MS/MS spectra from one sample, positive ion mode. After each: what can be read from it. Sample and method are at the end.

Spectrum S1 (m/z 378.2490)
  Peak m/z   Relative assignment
    89.060       0.07  C4H9O2+
   101.060       0.13  C5H9O2+
   111.044       0.24  C6H7O2+
   129.055       0.16
   143.071       0.06 C7H11O3+
   143.107       1.00 C8H15O2+
   147.065       0.05
   201.112       0.12 C10H17O4+
   215.128       0.08 C11H19O4+
   218.154       0.06
   246.149       0.15 C15H20NO2+
   260.201       0.15 C17H26NO+
   288.196       0.31 C18H26NO2+ (H10O5 lost)
   289.165       0.07 C14H25O6+ (C4H11NO lost)
Which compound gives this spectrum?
The ion is C18H36NO7+. Retention 9.2 min.

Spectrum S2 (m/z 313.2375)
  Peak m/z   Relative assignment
    81.070       0.47    C6H9+
    85.101       0.93   C6H13+
    93.070       0.38    C7H9+
    95.086       0.83   C7H11+
   107.086       0.29   C8H11+
   113.096       1.00  C7H13O+
   121.101       0.66   C9H13+
   139.112       0.40  C9H15O+
   147.117       0.36  C11H15+
   149.096       0.26 C10H13O+
   165.128       0.38 C11H17O+
   237.185       0.26 C15H25O2+ (C3H8O2 lost)
   277.216       0.89 C18H29O2+ (2 H2O lost)
   295.227       0.95 C18H31O3+ (H2O lost)
Identity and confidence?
The ion is C18H33O4+. Retention 9.2 min.

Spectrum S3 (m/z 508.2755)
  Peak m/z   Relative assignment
    83.049       0.57   C5H7O+
   101.060       0.48  C5H9O2+
   111.044       1.00  C6H7O2+
   115.075       0.24 C6H11O2+
   129.055       0.87
   143.070       0.73 C7H11O3+
   147.065       0.44
   161.081       0.77 C7H13O4+
   169.086       0.09 C9H13O3+
   183.102       0.29 C10H15O3+
   187.060       0.27 C8H11O5+
   201.112       0.60 C10H17O4+
   215.128       0.54 C11H19O4+
   259.118       0.35 C12H19O6+
What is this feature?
Ion C23H42NO11+, likely [M+NH4]+ of C23H38O11; structure open. Retention 9.2 min.

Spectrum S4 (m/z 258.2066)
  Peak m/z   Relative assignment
    81.070       0.10    C6H9+
    83.086       0.07   C6H11+
    93.070       0.04    C7H9+
    95.086       0.08   C7H11+
    97.101       0.05   C7H13+
   107.086       0.08   C8H11+
   121.101       0.07   C9H13+
   163.148       0.22 C12H19+ (C2H9NO3 lost)
   173.133       0.09 C13H17+ (CH11NO3 lost)
   180.175       0.25 C12H22N+ (C2H6O3 lost)
   181.159       0.10 C12H21O+ (C2H7NO2 lost)
   208.170       0.11 C13H22NO+ (CH6O2 lost)
   226.180       1.00 C13H24NO2+ (CH4O lost)
Which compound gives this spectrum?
Ion C14H28NO3+, likely [M+H]+ of C14H27NO3; structure open. Retention 9.2 min.
Ranked candidates for C14H27NO3 [M+H]+: COC(=O)CCCCCCCCCCCC(N)=O (in silico), p=9%; 14-amino-14-oxotetradecanoic acid, NC(=O)CCCCCCCCCCCCC(=O)O (in silico), p=3%; other, p=88%

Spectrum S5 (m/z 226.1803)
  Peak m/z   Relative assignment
    81.070       0.26    C6H9+
    83.086       0.22   C6H11+
    93.070       0.13    C7H9+
    95.086       0.24   C7H11+
    97.101       0.16   C7H13+
   107.086       0.21   C8H11+
   121.101       0.19   C9H13+
   163.148       0.35 C12H19+ (CH5NO2 lost)
   173.133       0.10 C13H17+ (2 H2O + NH3 lost)
   180.175       0.85 C12H22N+ (CH2O2 lost)
   181.159       0.13 C12H21O+ (CH3NO lost)
   198.185       0.09
   208.170       0.18 C13H22NO+ (H2O lost)
   226.180       1.00 C13H24NO2+ (precursor)
Annotation?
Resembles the [M+H-H2O]+ spectrum of Brassylic acid (O=C(O)CCCCCCCCCCCC(=O)O, m/z 227.1642); the precursor differs by +HN -O. That gives C13H24NO2+. Suggests O replaced by NH (such as acid to amide). Treat the relationship as a lead only. Possibly an in-source product of S4. Retention 9.2 min.

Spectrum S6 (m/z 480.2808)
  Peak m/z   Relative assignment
    83.049       0.06   C5H7O+
   101.060       0.08  C5H9O2+
   111.044       0.47  C6H7O2+
   115.075       0.23 C6H11O2+
   129.055       0.22
   143.070       0.86 C7H11O3+
   147.065       0.07
   161.081       1.00 C7H13O4+
   201.112       0.15 C10H17O4+
Best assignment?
Ion C22H42NO10+, likely [M+NH4]+ of C22H38O10; structure open. Retention 9.2 min.

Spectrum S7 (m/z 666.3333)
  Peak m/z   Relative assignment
    83.049       0.07   C5H7O+
   111.044       0.16  C6H7O2+
   127.075       0.04 C7H11O2+
   155.070       1.00 C8H11O3+
   173.081       0.23 C8H13O4+
   217.107       0.28 C10H17O5+
   605.281       0.05 C28H45O14+ (C2H7NO lost)
   649.307       0.40 C30H49O15+ (NH3 lost)
Best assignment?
Ion C30H52NO15+, likely [M+NH4]+ of C30H48O15; structure open. Class: Carboxylic acids and derivatives. Retention 9.2 min.
Ranked candidates for C30H48O15 [M+NH4]+: O=C1CCCCC(=O)OCCOCCOC(=O)CCCCC(=O)OCCOCCOC(=O)CCCCC(=O)OCCOCCO1 (in silico), p=21%; other, p=79%

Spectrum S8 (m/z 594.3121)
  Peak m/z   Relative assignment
    83.049       0.29   C5H7O+
   101.060       0.22  C5H9O2+
   111.044       0.44  C6H7O2+
   127.075       0.24 C7H11O2+
   129.055       0.27
   143.070       0.29 C7H11O3+
   155.070       0.68 C8H11O3+
   161.081       0.29 C7H13O4+
   173.081       0.52 C8H13O4+
   187.097       1.00 C9H15O4+
   215.128       0.41 C11H19O4+
   245.139       0.28 C12H21O5+
   345.155       0.20 C16H25O8+
   359.171       0.39 C17H27O8+
Best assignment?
Ion C27H48NO13+, likely [M+NH4]+ of C27H44O13; structure open. Retention 9.2 min.

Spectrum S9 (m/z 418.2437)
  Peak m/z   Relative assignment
    83.049       0.05   C5H7O+
    93.070       0.07    C7H9+
   101.060       0.21  C5H9O2+
   111.044       0.49  C6H7O2+
   129.055       0.55
   133.101       0.06  C10H13+
   147.065       0.29
   151.112       0.05 C10H15O+
   183.102       0.26 C10H15O3+
   201.112       1.00 C10H17O4+
   255.158       0.05 C14H23O4+
   291.196       0.07 C18H27O3+
   329.160       0.10 C16H25O7+ (C4H11NO lost)
   401.217       0.25 C20H33O8+ (NH3 lost)
What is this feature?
The ion is C20H36NO8+. Retention 9.2 min.

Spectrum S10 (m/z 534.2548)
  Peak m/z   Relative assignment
    83.049       0.04   C5H7O+
   111.044       0.13  C6H7O2+
   155.070       0.38 C8H11O3+
   173.081       1.00 C8H13O4+
   517.228       0.30 C24H37O12+ (NH3 lost)
Best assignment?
Ion C24H40NO12+, likely [M+NH4]+ of C24H36O12; structure open. Retention 9.2 min.
Ranked candidates for C24H36O12 [M+NH4]+: O=C1CCCCC(=O)OCCOC(=O)CCCCC(=O)OCCOC(=O)CCCCC(=O)OCCO1 (in silico), p=22%; other, p=78%

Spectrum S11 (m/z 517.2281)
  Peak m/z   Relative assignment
    83.049       0.07   C5H7O+
   101.060       0.04  C5H9O2+
   111.044       0.17  C6H7O2+
   129.055       0.05
   155.070       0.49 C8H11O3+
   173.081       1.00 C8H13O4+
   217.107       0.05 C10H17O5+
   517.228       0.05 C24H37O12+ (precursor)
Annotation?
Ion formula probably C24H37O12+. Class: Carboxylic acids and derivatives. Retention 9.2 min.

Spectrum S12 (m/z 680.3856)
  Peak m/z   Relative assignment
    83.049       0.06   C5H7O+
   101.060       0.16  C5H9O2+
   111.044       0.38  C6H7O2+
   129.055       0.34
   147.065       0.19
   155.070       0.42 C8H11O3+
   173.081       1.00 C8H13O4+
   183.102       0.13 C10H15O3+
   201.112       0.38 C10H17O4+
   227.128       0.06 C12H19O4+
   245.139       0.41 C12H21O5+
   373.186       0.48 C18H29O8+
   401.217       0.04 C20H33O8+
   573.291       0.11
What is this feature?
Ion C32H58NO14+, likely [M+NH4]+ of C32H54O14; structure open. Retention 9.2 min.

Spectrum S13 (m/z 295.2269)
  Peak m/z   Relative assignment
    79.054       0.07    C6H7+
    81.070       0.06    C6H9+
    93.070       0.06    C7H9+
   105.070       0.10    C8H9+
   107.086       0.24   C8H11+
   109.065       0.11   C7H9O+
   121.101       0.09   C9H13+
   131.086       0.21  C10H11+
   138.055       0.11
   139.059       0.07
   149.096       0.20 C10H13O+
   167.107       0.06 C10H15O2+
   277.216       0.09 C18H29O2+ (H2O lost)
   295.225       1.00 C18H31O3+ (precursor)
Which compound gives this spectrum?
The ion is C18H31O3+. Retention 9.3 min.

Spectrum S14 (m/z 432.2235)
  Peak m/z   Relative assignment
   101.060       0.22  C5H9O2+
   111.044       0.70  C6H7O2+
   129.055       0.50
   143.034       1.00  C6H7O4+
   143.070       0.32 C7H11O3+
   147.066       0.22
   161.081       0.48 C7H13O4+
   165.091       0.30 C10H13O2+
   183.102       0.57 C10H15O3+
   197.081       0.62 C10H13O4+
   201.112       0.77 C10H17O4+
   307.118       0.18
   343.139       0.48 C16H23O8+ (C4H11NO lost)
   415.198       0.27 C20H31O9+ (NH3 lost)
Identity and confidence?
Ion C20H34NO9+, likely [M+NH4]+ of C20H30O9; structure open. Retention 9.3 min.

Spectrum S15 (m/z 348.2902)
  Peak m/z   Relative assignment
    85.101       0.21   C6H13+
    88.076       0.07 C4H10NO+
   100.076       0.05 C5H10NO+
   101.060       0.04  C5H9O2+
   111.044       0.05  C6H7O2+
   113.096       0.04  C7H13O+
   118.086       0.08 C5H12NO2+
   129.055       0.05
   135.081       0.06  C9H11O+
   222.149       0.13 C13H20NO2+
   261.222       0.06 C18H29O+ (C4H9NO lost)
   295.227       0.07
   331.191       0.04
   348.289       1.00 C22H38NO2+ (precursor)
Annotation?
The ion is C22H38NO2+. Class: Benzene and substituted derivatives. Retention 9.3 min.

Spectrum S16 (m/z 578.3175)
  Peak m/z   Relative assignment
    83.049       0.10   C5H7O+
   101.060       0.15  C5H9O2+
   111.044       0.35  C6H7O2+
   125.096       1.00  C8H13O+
   129.055       0.43
   147.065       0.32
   173.081       0.07 C8H13O4+
   183.102       0.12 C10H15O3+
   187.097       0.16 C9H15O4+
   201.112       0.60 C10H17O4+
   215.128       0.14 C11H19O4+
   329.160       0.10 C16H25O7+
   373.185       0.05 C18H29O8+
   415.233       0.08 C21H35O8+
What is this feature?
Ion C27H48NO12+, likely [M+NH4]+ of C27H44O12; structure open. Retention 9.3 min.

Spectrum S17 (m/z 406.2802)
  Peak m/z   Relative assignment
    83.086       0.43   C6H11+
   101.060       0.27  C5H9O2+
   111.044       0.83  C6H7O2+
   129.055       0.95
   143.070       0.58 C7H11O3+
   147.065       1.00
   157.086       0.27 C8H13O3+
   161.081       0.59 C7H13O4+
   171.138       0.26 C10H19O2+
   189.112       0.72 C9H17O4+
   201.112       0.34 C10H17O4+
   229.144       0.23 C12H21O4+
   243.159       0.65 C13H23O4+
   271.154       0.21
Identity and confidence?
Ion C20H40NO7+, likely [M+NH4]+ of C20H36O7; structure open. Retention 9.3 min.

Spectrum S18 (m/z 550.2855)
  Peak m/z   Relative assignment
   101.060       0.13  C5H9O2+
   111.044       0.47  C6H7O2+
   115.075       0.12 C6H11O2+
   129.055       0.31
   143.070       0.28 C7H11O3+
   155.070       0.39 C8H11O3+
   161.081       0.28 C7H13O4+
   173.081       1.00 C8H13O4+
   183.102       0.12 C10H15O3+
   187.097       0.57 C9H15O4+
   201.112       0.18 C10H17O4+
   215.128       0.39 C11H19O4+
   373.186       0.13 C18H29O8+
   387.202       0.44 C19H31O8+
Annotation?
Ion C25H44NO12+, likely [M+NH4]+ of C25H40O12; structure open. Retention 9.4 min.

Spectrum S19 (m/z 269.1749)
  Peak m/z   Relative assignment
    83.086       0.18   C6H11+
   121.101       0.17   C9H13+
   133.101       0.09  C10H13+
   139.039       0.44  C7H7O3+
   149.096       0.26 C10H13O+
   151.112       0.12 C10H15O+
   153.091       0.12 C9H13O2+
   157.050       0.80  C7H9O4+
   177.091       0.15
   195.102       0.66 C11H15O3+ (C4H10O lost)
   209.117       0.10 C12H17O3+ (C3H8O lost)
   213.112       0.81 C11H17O4+ (C4H8 lost)
   251.165       0.55 C15H23O3+ (H2O lost)
   269.175       1.00 C15H25O4+ (precursor)
Annotation?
The ion is C15H25O4+. Retention 9.4 min.

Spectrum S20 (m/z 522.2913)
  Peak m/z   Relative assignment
    83.049       0.11   C5H7O+
   101.060       0.22  C5H9O2+
   111.044       1.00  C6H7O2+
   115.075       0.20 C6H11O2+
   129.055       0.66
   143.070       0.69 C7H11O3+
   145.086       0.06 C7H13O3+
   147.065       0.19
   161.081       0.46 C7H13O4+
   183.102       0.20 C10H15O3+
   201.076       0.11 C9H13O5+
   201.112       0.28 C10H17O4+
   215.128       0.65 C11H19O4+
   273.133       0.33 C13H21O6+
What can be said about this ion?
Ion C24H44NO11+, likely [M+NH4]+ of C24H40O11; structure open. Retention 9.5 min.

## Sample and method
Source given for the study: environmental samples
Acquired on: Q Exactive
Study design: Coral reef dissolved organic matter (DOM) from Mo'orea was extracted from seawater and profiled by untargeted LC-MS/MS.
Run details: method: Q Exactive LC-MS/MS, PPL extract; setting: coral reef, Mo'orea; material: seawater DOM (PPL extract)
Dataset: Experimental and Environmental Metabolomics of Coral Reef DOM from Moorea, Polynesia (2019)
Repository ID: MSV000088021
